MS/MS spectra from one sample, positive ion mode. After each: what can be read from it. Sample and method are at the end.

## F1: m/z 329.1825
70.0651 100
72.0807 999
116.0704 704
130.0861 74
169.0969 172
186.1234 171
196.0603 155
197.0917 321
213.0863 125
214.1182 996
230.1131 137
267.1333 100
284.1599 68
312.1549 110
Main product ions: 214.1182 C9H16N3O3+, 197.0917 C9H13N2O3+, 186.1234 C8H16N3O2+, 169.0969 C8H13N2O2+, 116.0704 C5H10NO2+, 72.0807 C4H10N+. Likely formula C14H24N4O5 ([M+H]+, ion C14H25N4O5+). Estimated probability 0.90. RT 7.2 min.
Chance of each structure for C14H24N4O5 [M+H]+: Val-Asn-Pro, CC(C)C(N)C(=O)NC(CC(N)=O)C(=O)N1CCCC1C(=O)O: 0.47 | something else: 0.53

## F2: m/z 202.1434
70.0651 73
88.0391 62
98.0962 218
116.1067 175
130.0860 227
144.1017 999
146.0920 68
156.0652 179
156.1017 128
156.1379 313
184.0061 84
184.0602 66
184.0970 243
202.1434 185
Main product ions: 156.1379 C9H18NO+, 144.1017 C7H14NO2+, 130.0860 C6H12NO2+, 98.0962 C6H12N+. Likely formula C10H19NO3 ([M+H]+, ion C10H20NO3+). Class: Carboxylic acids and derivatives. Estimated probability 0.93. RT 7.5 min.
Chance of each structure for C10H19NO3 [M+H]+: CCC(C)C(NCCC(C)=O)C(=O)O (in silico): 0.05 | CC(=O)CC(C)NC(C(=O)O)C(C)C: 0.05 | CC(=O)CCNC(CC(C)C)C(=O)O (in silico): 0.04 | something else: 0.86

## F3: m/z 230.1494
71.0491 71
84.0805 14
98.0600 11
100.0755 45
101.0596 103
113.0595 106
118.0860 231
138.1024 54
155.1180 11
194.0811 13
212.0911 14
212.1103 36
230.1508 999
Likely formula C10H19N3O3 ([M+H]+, ion C10H20N3O3+). Estimated probability 0.82. RT 7.2 min.

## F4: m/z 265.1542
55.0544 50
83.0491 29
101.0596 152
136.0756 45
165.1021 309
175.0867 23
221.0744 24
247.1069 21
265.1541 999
Assigned ions: 165.1021 C9H13N2O+, 101.0596 C5H9O2+, 55.0544 C4H7+. Composition C14H21N2O3+; not identified further. Estimated probability 0.99. RT 7.7 min.

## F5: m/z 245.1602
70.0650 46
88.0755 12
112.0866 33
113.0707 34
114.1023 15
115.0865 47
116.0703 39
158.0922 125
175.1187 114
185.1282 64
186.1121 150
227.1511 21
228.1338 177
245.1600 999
C10H20N4O3, seen as [M+H]+. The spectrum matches C4:0 N-Acyl Arginine, N(C(=O)CCC)C(CCCN=C(N)N)C(=O)O (MSI level 2). A positional isomer or stereoisomer could give the same spectrum. RT 7.2 min.

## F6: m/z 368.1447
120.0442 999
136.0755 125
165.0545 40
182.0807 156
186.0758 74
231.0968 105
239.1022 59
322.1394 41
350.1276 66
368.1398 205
Main product ions: 239.1022 C11H15N2O4+, 231.0968 C9H15N2O5+, 186.0758 C8H12NO4+, 182.0807 C9H12NO3+, 136.0755 C8H10NO+, 120.0442 C7H6NO+. Tentative composition C16H22N3O7+. Estimated probability 0.65. RT 7.5 min.

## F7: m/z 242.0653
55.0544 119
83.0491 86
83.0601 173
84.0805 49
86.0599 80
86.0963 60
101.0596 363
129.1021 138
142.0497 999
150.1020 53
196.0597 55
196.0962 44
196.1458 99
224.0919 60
Fragment formulas: 142.0497 C6H8NO3+, 101.0596 C5H9O2+. Tentative composition C10H12NO6+. Estimated probability 0.90. RT 7.5 min.

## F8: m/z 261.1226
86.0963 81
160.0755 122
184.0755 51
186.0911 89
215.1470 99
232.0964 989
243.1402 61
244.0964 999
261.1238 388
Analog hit: Piperine | O=C(C=CC=Cc1ccc2c(c1)OCO2)N1CCCCC1 | [M+NH4]+ | delta -42.0470 | -C3H6. Formula C14H13NO3, [M+NH4]+. Treat the relationship as a lead only. RT 7.6 min.

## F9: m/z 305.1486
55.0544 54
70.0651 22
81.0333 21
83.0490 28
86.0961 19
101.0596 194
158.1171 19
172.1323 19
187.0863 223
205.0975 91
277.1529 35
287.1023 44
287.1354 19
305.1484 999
Assigned ions: 205.0975 C11H13N2O2+, 187.0863 C11H11N2O+, 101.0596 C5H9O2+, 83.0490 C5H7O+, 70.0651 C4H8N+, 55.0544 C4H7+. Tentative composition C16H21N2O4+. Estimated probability 0.82. RT 7.7 min.

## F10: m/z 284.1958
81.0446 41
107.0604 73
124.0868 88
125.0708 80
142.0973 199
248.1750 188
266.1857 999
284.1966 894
Likely formula C14H25N3O3 ([M+H]+, ion C14H26N3O3+). Estimated probability 0.97. RT 7.7 min.
Chance of each structure for C14H25N3O3 [M+H]+: CCCCCC(O)CC(=O)NC(CO)Cc1cnc[nH]1 (in silico): 0.07 | CCC(O)CCCCC(=O)NC(CO)Cc1cnc[nH]1 (in silico): 0.03 | O=C(CCCCCCCO)NC(CO)Cc1cnc[nH]1 (in silico): 0.03 | something else: 0.87

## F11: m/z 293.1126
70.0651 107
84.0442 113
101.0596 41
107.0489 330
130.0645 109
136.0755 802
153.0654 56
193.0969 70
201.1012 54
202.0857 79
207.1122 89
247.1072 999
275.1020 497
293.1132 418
Likely formula C14H16N2O5 ([M+H]+, ion C14H17N2O5+). Class: Carboxylic acids and derivatives. Estimated probability 0.94. RT 7.6 min.
Chance of each structure: O=C(O)CCC1NC(=O)C(Cc2ccc(O)cc2)NC1=O as [M+H]+ (in silico): 0.16 | alpha-Glutamyl-Tyrosine, NC(CCC(=O)O)C(=O)NC(Cc1ccc(O)cc1)C(=O)O as [M+H-H2O]+: 0.05 | something else: 0.79

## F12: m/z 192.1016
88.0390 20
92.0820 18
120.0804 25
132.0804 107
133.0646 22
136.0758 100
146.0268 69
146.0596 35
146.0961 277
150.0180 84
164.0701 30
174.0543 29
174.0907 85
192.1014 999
Fragment formulas: 174.0907 C11H12NO+, 164.0701 C9H10NO2+, 146.0961 C10H12N+, 146.0596 C9H8NO+, 136.0758 C8H10NO+, 132.0804 C9H10N+. Composition C11H14NO2+; not identified further. Estimated probability 0.98. RT 7.8 min.

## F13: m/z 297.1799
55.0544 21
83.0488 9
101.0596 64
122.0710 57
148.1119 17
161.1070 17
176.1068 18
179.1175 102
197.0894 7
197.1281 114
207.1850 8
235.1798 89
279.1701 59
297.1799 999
Tentative composition C15H25N2O4+. Estimated probability 0.81. RT 7.1 min.

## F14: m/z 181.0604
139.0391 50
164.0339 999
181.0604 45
Main product ions: 164.0339 C8H6NO3+, 139.0391 C7H7O3+. Likely formula C8H8N2O3 ([M+H]+, ion C8H9N2O3+). Estimated probability 0.92. RT 7.3 min.

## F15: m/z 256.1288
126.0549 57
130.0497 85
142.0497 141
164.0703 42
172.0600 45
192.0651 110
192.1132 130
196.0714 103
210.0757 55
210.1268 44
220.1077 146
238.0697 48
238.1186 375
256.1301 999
Likely formula C11H17N3O4 ([M+H]+, ion C11H18N3O4+). Estimated probability 0.96. RT 7.6 min.

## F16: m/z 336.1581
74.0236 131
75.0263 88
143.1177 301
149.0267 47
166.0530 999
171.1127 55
Likely formula C13H25N3O5S ([M+H]+, ion C13H26N3O5S+). Class: Polypeptides. Estimated probability 0.99. RT 7.2 min.
Chance of each structure for C13H25N3O5S [M+H]+: CC(C)CC(NC(=O)CN)C(=O)NC(CCS(C)=O)C(=O)O (in silico): 0.05 | CCC(C)C(NC(=O)CN)C(=O)NC(CCS(C)=O)C(=O)O (in silico): 0.05 | something else: 0.90

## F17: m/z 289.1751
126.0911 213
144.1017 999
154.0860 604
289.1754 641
Likely formula C13H24N2O5 ([M+H]+, ion C13H25N2O5+). Class: Carboxylic acids and derivatives. Estimated probability 0.94. RT 7.5 min.

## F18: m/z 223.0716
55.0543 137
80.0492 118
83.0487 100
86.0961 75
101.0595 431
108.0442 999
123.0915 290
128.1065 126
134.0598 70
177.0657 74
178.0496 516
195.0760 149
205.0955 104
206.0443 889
Tentative composition C10H11N2O4+. Another ion of the same compound would help confirm this. Estimated probability 0.85. RT 7.2 min.

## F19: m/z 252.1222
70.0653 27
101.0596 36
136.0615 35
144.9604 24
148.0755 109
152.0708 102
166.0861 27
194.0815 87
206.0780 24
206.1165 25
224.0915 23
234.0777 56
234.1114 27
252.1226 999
Composition C13H18NO4+; not identified further. Estimated probability 0.99. RT 7.2 min.

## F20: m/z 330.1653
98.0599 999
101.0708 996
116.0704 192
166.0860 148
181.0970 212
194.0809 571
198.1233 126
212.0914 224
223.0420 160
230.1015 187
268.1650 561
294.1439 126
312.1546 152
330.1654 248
Tentative composition C14H24N3O6+. Estimated probability 0.56. RT 7.7 min.

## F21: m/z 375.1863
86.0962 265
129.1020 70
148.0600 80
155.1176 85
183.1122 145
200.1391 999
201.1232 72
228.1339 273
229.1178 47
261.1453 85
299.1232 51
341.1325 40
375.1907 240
Assigned ions: 228.1339 C10H18N3O3+, 200.1391 C9H18N3O2+, 183.1122 C9H15N2O2+, 86.0962 C5H12N+. Likely formula C15H26N4O7 ([M+H]+, ion C15H27N4O7+). Estimated probability 0.98. RT 7.5 min.

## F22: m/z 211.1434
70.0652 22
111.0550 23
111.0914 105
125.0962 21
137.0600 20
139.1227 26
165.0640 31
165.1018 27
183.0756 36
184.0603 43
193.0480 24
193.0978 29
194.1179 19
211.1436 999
Peaks explained: 165.1018 C9H13N2O+, 111.0914 C6H11N2+. Composition C11H19N2O2+; not identified further. Estimated probability 0.93. RT 7.9 min.

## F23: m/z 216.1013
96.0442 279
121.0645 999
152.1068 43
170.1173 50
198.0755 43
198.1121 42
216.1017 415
Assigned ions: 121.0645 C8H9O+, 96.0442 C5H6NO+. Tentative composition C13H14NO2+. Estimated probability 0.88. RT 7.9 min.

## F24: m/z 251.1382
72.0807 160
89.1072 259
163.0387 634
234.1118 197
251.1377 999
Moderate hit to Caffeoyl putrescin, NCCCCNC(=O)C=Cc1ccc(O)c(O)c1; C13H18N2O3 as [M+H]+. The formula is firmer than the structure. Class: Cinnamic acids and derivatives. RT 7.7 min.

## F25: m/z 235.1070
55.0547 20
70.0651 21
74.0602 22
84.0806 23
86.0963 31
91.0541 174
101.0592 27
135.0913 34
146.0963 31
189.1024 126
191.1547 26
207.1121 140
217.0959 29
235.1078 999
Composition C12H15N2O3+; not identified further. Estimated probability 0.98. RT 7.6 min.

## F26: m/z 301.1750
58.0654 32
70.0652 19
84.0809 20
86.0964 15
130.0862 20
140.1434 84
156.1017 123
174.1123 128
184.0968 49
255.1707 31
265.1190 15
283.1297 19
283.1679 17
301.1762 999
Main product ions: 174.1123 C8H16NO3+, 156.1017 C8H14NO2+, 140.1434 C9H18N+. Likely formula C14H24N2O5 ([M+H]+, ion C14H25N2O5+). Estimated probability 0.84. RT 7.7 min.

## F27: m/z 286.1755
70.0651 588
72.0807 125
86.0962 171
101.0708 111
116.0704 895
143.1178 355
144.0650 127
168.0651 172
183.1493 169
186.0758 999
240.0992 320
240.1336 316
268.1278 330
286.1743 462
Likely formula C13H23N3O4 ([M+H]+, ion C13H24N3O4+). Estimated probability 0.99. RT 7.7 min.
Chance of each structure for C13H23N3O4 [M+H]+: Ala-Val-Pro, CC(N)C(=O)NC(C(=O)N1CCCC1C(=O)O)C(C)C: 0.06 | Gly-Leu-Pro, CC(C)CC(NC(=O)CN)C(=O)N1CCCC1C(=O)O: 0.05 | CC(C)CC(N)C(=O)NCC(=O)N1CCCC1C(=O)O: 0.04 | something else: 0.85

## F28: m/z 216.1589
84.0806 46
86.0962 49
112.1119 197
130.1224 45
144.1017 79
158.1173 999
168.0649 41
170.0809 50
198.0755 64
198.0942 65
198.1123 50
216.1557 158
Likely formula C11H21NO3 ([M+H]+, ion C11H22NO3+). Class: Carboxylic acids and derivatives. Estimated probability 0.92. RT 7.8 min.
Chance of each structure for C11H21NO3 [M+H]+: CCC(C)C(NC(C)CC(C)=O)C(=O)O: 0.35 | CC(=O)CC(C)NC(CC(C)C)C(=O)O: 0.03 | something else: 0.62

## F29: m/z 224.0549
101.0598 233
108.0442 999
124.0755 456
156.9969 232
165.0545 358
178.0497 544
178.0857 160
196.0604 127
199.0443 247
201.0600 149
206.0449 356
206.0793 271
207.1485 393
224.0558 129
Assigned ions: 178.0497 C9H8NO3+, 124.0755 C7H10NO+, 108.0442 C6H6NO+. Composition C10H10NO5+; not identified further. Estimated probability 0.98. RT 7.8 min.

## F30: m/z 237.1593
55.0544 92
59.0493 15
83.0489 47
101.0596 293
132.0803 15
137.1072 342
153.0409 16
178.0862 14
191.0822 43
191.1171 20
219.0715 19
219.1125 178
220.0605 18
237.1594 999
Main product ions: 137.1072 C8H13N2+, 101.0596 C5H9O2+, 55.0544 C4H7+. Composition C13H21N2O2+; not identified further. Estimated probability 0.98. RT 7.6 min.

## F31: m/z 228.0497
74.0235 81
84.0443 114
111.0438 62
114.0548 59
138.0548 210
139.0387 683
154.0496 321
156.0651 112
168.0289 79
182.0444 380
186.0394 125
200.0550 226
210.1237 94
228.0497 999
Fragment formulas: 182.0444 C8H8NO4+, 154.0496 C7H8NO3+, 139.0387 C7H7O3+. Composition C9H10NO6+; not identified further. Class: Carboxylic acids and derivatives. Estimated probability 0.99. RT 7.6 min.

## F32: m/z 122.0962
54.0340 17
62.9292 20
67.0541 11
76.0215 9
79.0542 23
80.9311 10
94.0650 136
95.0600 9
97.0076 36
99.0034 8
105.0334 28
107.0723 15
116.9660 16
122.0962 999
Main product ions: 94.0650 C6H8N+, 79.0542 C6H7+, 67.0541 C5H7+, 54.0340 C3H4N+. Likely formula C8H11N ([M+H]+, ion C8H12N+). Estimated probability 0.93. RT 7.3 min.
Chance of each structure for C8H11N [M+H]+: 5-Ethyl-2-methylpyridine, CCc1ccc(C)nc1: 0.06 | 2,5-Xylidine, Cc1ccc(C)c(N)c1: 0.05 | 3,5-Xylidine, Cc1cc(C)cc(N)c1: 0.04 | something else: 0.85

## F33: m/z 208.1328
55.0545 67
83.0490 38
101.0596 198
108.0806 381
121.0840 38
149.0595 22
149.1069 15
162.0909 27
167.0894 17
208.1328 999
Fragments: 108.0806 C7H10N+, 101.0596 C5H9O2+, 55.0545 C4H7+. Composition C12H18NO2+; not identified further. Estimated probability 1.00. RT 7.4 min.

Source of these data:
Species: Homo sapiens
Preparation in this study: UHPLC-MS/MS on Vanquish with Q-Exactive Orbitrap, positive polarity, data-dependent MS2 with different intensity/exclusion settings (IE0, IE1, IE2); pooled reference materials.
Treatment: vegan diet
Extract: wet
Method: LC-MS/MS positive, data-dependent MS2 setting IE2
Material: stool
Title: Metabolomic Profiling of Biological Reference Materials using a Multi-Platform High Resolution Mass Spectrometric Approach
Keywords: Metabolomics, Biofluid
